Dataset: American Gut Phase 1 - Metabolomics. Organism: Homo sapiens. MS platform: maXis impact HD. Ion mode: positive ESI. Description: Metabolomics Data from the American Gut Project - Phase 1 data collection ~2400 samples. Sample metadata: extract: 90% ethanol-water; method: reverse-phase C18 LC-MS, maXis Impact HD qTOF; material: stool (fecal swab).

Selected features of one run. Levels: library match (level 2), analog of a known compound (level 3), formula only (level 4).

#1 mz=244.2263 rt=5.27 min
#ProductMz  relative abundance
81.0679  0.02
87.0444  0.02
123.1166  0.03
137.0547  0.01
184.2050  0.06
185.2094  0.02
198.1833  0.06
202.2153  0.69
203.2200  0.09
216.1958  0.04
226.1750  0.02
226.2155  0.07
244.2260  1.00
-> Ion C14H30NO2+, likely [M+H]+ of C14H29NO2; structure open. Class: Carboxylic acids and derivatives. Confidence 0.96.
Candidates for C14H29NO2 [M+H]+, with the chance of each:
  CCCCCCCCCCN(CCO)C(C)=O (in silico): 0.21
  none of these: 0.79

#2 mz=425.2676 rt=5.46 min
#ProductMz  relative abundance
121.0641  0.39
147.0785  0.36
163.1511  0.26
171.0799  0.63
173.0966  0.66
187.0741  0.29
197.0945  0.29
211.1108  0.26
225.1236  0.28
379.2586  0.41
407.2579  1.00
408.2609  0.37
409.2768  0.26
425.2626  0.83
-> Tentative composition C27H37O4+. Confidence 0.82.

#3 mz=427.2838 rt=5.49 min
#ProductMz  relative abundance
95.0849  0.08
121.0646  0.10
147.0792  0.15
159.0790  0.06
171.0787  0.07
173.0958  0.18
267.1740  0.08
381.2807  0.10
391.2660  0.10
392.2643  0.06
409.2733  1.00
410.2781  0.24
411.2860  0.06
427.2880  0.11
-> The ion is C27H39O4+. Class: Steroids and steroid derivatives. Confidence 1.00.

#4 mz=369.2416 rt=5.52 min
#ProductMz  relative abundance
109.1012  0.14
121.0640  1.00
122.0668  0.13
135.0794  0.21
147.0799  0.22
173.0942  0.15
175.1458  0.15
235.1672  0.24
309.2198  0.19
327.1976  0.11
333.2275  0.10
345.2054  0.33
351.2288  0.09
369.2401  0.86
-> The ion is C24H33O3+. Confidence 0.97.

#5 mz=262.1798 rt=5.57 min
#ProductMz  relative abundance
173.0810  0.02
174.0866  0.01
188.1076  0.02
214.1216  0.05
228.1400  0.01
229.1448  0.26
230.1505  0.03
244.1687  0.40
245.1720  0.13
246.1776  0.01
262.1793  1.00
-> Ion C16H24NO2+, likely [M+H]+ of C16H23NO2; structure open. Confidence 0.95.

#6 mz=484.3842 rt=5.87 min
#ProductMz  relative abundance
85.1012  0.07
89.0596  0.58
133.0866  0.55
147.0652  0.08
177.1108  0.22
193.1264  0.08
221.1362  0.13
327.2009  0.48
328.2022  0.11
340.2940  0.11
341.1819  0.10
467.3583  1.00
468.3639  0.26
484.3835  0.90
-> The ion is C24H54NO8+. Class: Organooxygen compounds. Confidence 0.99.

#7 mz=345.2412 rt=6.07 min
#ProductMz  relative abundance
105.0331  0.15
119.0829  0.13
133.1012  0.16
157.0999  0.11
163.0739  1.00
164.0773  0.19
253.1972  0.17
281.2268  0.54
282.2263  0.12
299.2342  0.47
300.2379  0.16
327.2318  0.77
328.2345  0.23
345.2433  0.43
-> The ion is C22H33O3+. Confidence 1.00.

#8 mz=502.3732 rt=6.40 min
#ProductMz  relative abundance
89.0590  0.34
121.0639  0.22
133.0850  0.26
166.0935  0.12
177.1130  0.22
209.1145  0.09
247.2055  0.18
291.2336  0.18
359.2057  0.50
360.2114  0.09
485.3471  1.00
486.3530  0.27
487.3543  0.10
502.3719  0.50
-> The ion is C27H52NO7+. Class: Benzene and substituted derivatives. Confidence 0.90.

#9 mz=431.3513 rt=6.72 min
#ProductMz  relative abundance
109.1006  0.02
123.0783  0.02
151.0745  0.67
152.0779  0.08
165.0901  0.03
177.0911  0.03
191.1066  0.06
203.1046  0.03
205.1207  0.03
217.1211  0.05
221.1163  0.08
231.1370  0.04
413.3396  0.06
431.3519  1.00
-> The ion is C28H47O3+. Class: Prenol lipids. Confidence 1.00.

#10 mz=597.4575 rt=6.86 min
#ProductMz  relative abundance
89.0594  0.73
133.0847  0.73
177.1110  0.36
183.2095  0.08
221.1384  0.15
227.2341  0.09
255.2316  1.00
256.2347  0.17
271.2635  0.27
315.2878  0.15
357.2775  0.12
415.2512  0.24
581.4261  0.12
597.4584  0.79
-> Ion C31H65O10+, likely [M+H]+ of C31H64O10; structure open. Class: Organooxygen compounds. Confidence 0.90.
Candidates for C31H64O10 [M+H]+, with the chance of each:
  CCCCCCCCCCCCCOCCOCCOCCOCCOCCOCCOCCOCCOCCO: 0.32
  CC(C)CCCCCCCCCCOCCOCCOCCOCCOCCOCCOCCOCCOCCO: 0.05
  CCCCCCCCCCC(C)COCCOCCOCCOCCOCCOCCOCCOCCOCCO: 0.04
  none of these: 0.59

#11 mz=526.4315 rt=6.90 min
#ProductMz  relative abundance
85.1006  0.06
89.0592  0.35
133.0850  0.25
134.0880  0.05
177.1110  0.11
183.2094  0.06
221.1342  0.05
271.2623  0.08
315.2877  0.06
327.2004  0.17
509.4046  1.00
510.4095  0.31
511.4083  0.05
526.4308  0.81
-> Ion C27H60NO8+, likely [M+NH4]+ of C27H56O8; structure open. Class: Organooxygen compounds. Confidence 0.92.
Candidates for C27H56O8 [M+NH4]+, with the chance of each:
  CCCCCCCCCCCCCOCCOCCOCCOCCOCCOCCOCCO: 0.23
  CC(C)CCCCCCCCCCOCCOCCOCCOCCOCCOCCOCCO: 0.16
  none of these: 0.61

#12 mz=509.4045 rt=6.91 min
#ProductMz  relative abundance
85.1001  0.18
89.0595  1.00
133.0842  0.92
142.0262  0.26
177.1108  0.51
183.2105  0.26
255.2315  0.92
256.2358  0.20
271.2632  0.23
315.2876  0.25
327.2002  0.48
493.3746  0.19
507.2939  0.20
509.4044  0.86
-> Ion C27H57O8+, likely [M+H]+ of C27H56O8; structure open. Class: Organooxygen compounds. Confidence 0.94.
Candidates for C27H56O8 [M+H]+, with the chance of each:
  CCCCCCCCCCCCCOCCOCCOCCOCCOCCOCCOCCO: 0.20
  CC(C)CCCCCCCCCCOCCOCCOCCOCCOCCOCCOCCO: 0.05
  none of these: 0.75

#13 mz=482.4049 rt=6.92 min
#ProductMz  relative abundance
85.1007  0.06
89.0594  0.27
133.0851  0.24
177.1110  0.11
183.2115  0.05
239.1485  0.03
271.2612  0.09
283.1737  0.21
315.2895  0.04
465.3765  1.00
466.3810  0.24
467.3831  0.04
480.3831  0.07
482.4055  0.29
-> Ion C25H56NO7+, likely [M+NH4]+ of C25H52O7; structure open. Class: Organooxygen compounds. Confidence 0.90.
Candidates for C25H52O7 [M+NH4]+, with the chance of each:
  CCCCCCCCCCCCCOCCOCCOCCOCCOCCOCCO: 0.33
  CC(C)CCCCCCCCCCOCCOCCOCCOCCOCCOCCO: 0.15
  none of these: 0.52

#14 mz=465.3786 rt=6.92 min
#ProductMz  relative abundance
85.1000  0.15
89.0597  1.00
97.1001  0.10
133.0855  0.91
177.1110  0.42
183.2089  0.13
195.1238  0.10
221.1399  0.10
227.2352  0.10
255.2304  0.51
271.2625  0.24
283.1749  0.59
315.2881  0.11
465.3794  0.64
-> Ion C25H53O7+, likely [M+H]+ of C25H52O7; structure open. Class: Organooxygen compounds. Confidence 0.98.
Candidates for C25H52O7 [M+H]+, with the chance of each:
  CCCCCCCCCCCCCOCCOCCOCCOCCOCCOCCO: 0.26
  CC(C)CCCCCCCCCCOCCOCCOCCOCCOCCOCCO: 0.04
  none of these: 0.70

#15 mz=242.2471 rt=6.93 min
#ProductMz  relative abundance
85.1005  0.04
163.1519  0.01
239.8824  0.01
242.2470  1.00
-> The ion is C15H32NO+. Confidence 0.95.

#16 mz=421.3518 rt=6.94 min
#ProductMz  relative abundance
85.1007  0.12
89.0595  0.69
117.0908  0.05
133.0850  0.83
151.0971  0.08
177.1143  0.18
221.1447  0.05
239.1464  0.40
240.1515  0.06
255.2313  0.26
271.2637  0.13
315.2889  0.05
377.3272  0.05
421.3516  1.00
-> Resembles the [M+H]+ spectrum of Laureth-5 (CCCCCCCCCCCCOCCOCCOCCOCCOCCO, m/z 407.3367); the precursor differs by +CH2. Formula C23H48O6, [M+H]+. The link is tentative.

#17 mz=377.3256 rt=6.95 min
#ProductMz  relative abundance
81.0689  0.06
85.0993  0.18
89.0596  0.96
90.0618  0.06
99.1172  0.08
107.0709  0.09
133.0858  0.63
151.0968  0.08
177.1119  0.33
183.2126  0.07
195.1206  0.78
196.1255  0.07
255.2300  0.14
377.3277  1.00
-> Ion C21H45O5+, likely [M+H]+ of C21H44O5; structure open. Class: Organooxygen compounds. Confidence 0.97.
Candidates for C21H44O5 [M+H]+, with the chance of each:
  2-[2-[2-(2-tridecoxyethoxy)ethoxy]ethoxy]ethanol, CCCCCCCCCCCCCOCCOCCOCCOCCO: 0.43
  2-[2-[2-[2-(11-methyldodecoxy)ethoxy]ethoxy]ethoxy]ethanol, CC(C)CCCCCCCCCCOCCOCCOCCOCCO: 0.05
  none of these: 0.52

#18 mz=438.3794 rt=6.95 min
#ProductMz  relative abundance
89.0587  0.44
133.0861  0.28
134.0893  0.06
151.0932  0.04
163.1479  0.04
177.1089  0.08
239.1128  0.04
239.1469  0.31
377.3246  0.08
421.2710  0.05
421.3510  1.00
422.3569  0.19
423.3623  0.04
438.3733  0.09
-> Ion C23H52NO6+, likely [M+NH4]+ of C23H48O6; structure open. Class: Organooxygen compounds. Confidence 0.95.
Candidates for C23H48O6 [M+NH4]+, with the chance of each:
  2-[2-[2-[2-(2-tridecoxyethoxy)ethoxy]ethoxy]ethoxy]ethanol, CCCCCCCCCCCCCOCCOCCOCCOCCOCCO: 0.37
  CCCCCCCCCCC(C)COCCOCCOCCOCCOCCO (in silico): 0.03
  none of these: 0.60

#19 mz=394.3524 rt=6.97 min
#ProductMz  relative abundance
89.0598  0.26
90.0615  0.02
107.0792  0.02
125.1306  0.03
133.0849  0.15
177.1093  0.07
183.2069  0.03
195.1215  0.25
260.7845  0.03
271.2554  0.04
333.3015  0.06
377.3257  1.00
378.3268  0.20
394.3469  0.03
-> Ion C21H48NO5+, likely [M+NH4]+ of C21H44O5; structure open. Class: Organooxygen compounds. Confidence 0.95.
Candidates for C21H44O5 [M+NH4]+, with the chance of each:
  2-[2-[2-(2-tridecoxyethoxy)ethoxy]ethoxy]ethanol, CCCCCCCCCCCCCOCCOCCOCCOCCO: 0.24
  2-[2-[2-[2-(11-methyldodecoxy)ethoxy]ethoxy]ethoxy]ethanol, CC(C)CCCCCCCCCCOCCOCCOCCOCCO: 0.10
  CCCCCCCCCC(C)CCOCCOCCOCCOCCO (in silico): 0.03
  none of these: 0.63

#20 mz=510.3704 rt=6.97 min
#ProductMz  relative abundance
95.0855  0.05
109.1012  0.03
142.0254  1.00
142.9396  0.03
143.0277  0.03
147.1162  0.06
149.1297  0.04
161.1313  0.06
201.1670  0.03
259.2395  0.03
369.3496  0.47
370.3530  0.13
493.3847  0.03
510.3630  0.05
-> Level 3: C29H52NO4P | [M+H]+ | CC(C)CCCC(C)C1CCC2C3CC=C4CC(OP(=O)(O)OCCN)CCC4(C)C3CCC12C or isomer

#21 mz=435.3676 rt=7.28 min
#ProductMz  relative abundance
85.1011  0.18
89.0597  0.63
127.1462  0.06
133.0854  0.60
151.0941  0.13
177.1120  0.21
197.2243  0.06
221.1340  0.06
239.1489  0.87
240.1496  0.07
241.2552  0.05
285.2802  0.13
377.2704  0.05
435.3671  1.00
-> Level 3: related to the [M+H]+ ion of Laureth-5, CCCCCCCCCCCCOCCOCCOCCOCCOCCO, with +C2H4 (+28.0313 Da). So [M+H]+ of C24H50O6. Likely change: C2H4 more (chain two carbons longer, or two methyls). The scaffold is a hypothesis.

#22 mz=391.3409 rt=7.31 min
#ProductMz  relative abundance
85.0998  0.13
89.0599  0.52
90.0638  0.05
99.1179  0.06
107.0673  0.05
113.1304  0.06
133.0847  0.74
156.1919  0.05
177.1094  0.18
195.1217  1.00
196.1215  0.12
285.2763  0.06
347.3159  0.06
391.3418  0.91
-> Ion C22H47O5+, likely [M+H]+ of C22H46O5; structure open. Class: Organooxygen compounds. Confidence 0.97.
Candidates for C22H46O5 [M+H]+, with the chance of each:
  2-[2-[2-(2-tetradecoxyethoxy)ethoxy]ethoxy]ethanol, CCCCCCCCCCCCCCOCCOCCOCCOCCO: 0.48
  none of these: 0.52

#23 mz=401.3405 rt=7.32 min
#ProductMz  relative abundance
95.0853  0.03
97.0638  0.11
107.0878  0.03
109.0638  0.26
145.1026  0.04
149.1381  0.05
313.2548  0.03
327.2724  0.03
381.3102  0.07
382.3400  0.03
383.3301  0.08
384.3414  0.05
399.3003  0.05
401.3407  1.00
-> The ion is C27H45O2+. Class: Steroids and steroid derivatives. Confidence 0.92.
Candidates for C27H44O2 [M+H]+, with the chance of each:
  CC(C)CCCC(C)C1(O)CCC2C3CCC4=CC(=O)CCC4(C)C3CCC21C: 0.13
  alfacalcidol, C=C1C(=CC=C2CCCC3(C)C2CCC3C(C)CCCC(C)C)CC(O)CC1O: 0.08
  CCC(CCC(C)(C)O)C1CCC2C3CCC4=CC(=O)CCC4(C)C3CCC12C: 0.06
  CC(C)CC(O)CC(C)C1CCC2C3CCC4=CC(=O)CCC4(C)C3CCC12C: 0.05
  CC(C)CCCC(C)C1CCC2C3CCC4=CC(=O)CCC4(C)C3C(O)CC12C: 0.03
  none of these: 0.65

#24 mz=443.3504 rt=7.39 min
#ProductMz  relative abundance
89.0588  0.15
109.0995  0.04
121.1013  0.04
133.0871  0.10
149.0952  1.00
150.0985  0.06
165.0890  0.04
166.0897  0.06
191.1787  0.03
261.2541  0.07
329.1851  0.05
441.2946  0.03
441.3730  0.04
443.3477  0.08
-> The ion is C29H47O3+. Confidence 0.99.
Candidates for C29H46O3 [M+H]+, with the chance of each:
  7-Oxocholesteryl acetate, CC(=O)OC1CCC2(C)C(=CC(=O)C3C2CCC2(C)C(C(C)CCCC(C)C)CCC32)C1: 0.32
  CCCCCCCCC1CCC2C3C(=O)C=C4CC(OC(C)=O)CCC4(C)C3CCC12C: 0.04
  none of these: 0.64

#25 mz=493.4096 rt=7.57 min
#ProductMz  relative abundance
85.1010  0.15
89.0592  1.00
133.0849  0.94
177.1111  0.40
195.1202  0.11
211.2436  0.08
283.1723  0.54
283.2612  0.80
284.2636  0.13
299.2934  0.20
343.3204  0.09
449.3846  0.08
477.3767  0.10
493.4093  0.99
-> Ion C27H57O7+, likely [M+H]+ of C27H56O7; structure open. Class: Organooxygen compounds. Confidence 0.93.
Candidates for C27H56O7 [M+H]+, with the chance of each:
  CCCCCCCCCCCCCCCOCCOCCOCCOCCOCCOCCO: 0.45
  none of these: 0.55

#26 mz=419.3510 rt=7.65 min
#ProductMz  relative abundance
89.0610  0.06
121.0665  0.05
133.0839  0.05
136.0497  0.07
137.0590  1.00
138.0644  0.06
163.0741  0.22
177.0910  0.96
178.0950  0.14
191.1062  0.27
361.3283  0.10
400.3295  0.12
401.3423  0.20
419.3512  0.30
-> Ion C27H47O3+, likely [M+H]+ of C27H46O3; structure open. Class: Prenol lipids. Confidence 0.93.
Candidates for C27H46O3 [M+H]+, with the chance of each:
  Cc1cc(O)cc2c1OC(C)(CCCC(C)CCCC(C)CCCC(C)CO)CC2: 0.49
  none of these: 0.51

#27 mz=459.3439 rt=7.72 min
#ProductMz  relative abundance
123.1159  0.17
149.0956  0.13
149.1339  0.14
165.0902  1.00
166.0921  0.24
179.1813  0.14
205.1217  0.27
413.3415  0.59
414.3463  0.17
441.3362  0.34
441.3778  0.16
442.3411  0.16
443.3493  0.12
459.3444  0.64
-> Tentative composition C29H47O4+. Confidence 0.84.

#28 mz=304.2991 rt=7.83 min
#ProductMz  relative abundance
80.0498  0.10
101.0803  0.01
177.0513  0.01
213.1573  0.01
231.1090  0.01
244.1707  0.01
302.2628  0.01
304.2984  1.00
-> The ion is C21H38N+. Class: Pyridines and derivatives. Confidence 1.00.

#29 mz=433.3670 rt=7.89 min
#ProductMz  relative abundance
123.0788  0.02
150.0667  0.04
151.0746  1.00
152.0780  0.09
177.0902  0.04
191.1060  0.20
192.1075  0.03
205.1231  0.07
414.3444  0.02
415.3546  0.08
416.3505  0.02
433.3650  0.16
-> Ion C28H49O3+, likely [M+H]+ of C28H48O3; structure open. Class: Prenol lipids. Confidence 0.96.
Candidates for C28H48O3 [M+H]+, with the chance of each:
  13'-Hydroxy-gamma-tocopherol, Cc1c(O)cc2c(c1C)OC(C)(CCCC(C)CCCC(C)CCCC(C)CO)CC2: 0.30
  Cc1cc(O)c(C)c2c1OC(C)(CCCC(C)CCCC(C)CCCC(C)CO)CC2 (in silico): 0.04
  none of these: 0.66

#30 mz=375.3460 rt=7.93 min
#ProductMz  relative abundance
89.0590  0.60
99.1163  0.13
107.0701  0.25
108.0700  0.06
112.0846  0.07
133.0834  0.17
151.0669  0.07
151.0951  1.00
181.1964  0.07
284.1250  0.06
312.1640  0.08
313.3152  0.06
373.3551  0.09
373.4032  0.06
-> Ion C22H47O4+, likely [M+H]+ of C22H46O4; structure open. Class: Organooxygen compounds. Confidence 0.97.
Candidates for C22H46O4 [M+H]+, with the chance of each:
  2-[2-(2-hexadecoxyethoxy)ethoxy]ethanol, CCCCCCCCCCCCCCCCOCCOCCOCCO: 0.40
  2-(3-hexadecoxy-2-methoxypropoxy)ethanol, CCCCCCCCCCCCCCCCOCC(COCCO)OC: 0.04
  2-[2-(2-hexadecan-6-yloxyethoxy)ethoxy]ethanol, CCCCCCCCCCC(CCCCC)OCCOCCOCCO: 0.03
  2-[2-(2-hexadecan-5-yloxyethoxy)ethoxy]ethanol, CCCCCCCCCCCC(CCCC)OCCOCCOCCO: 0.03
  none of these: 0.50
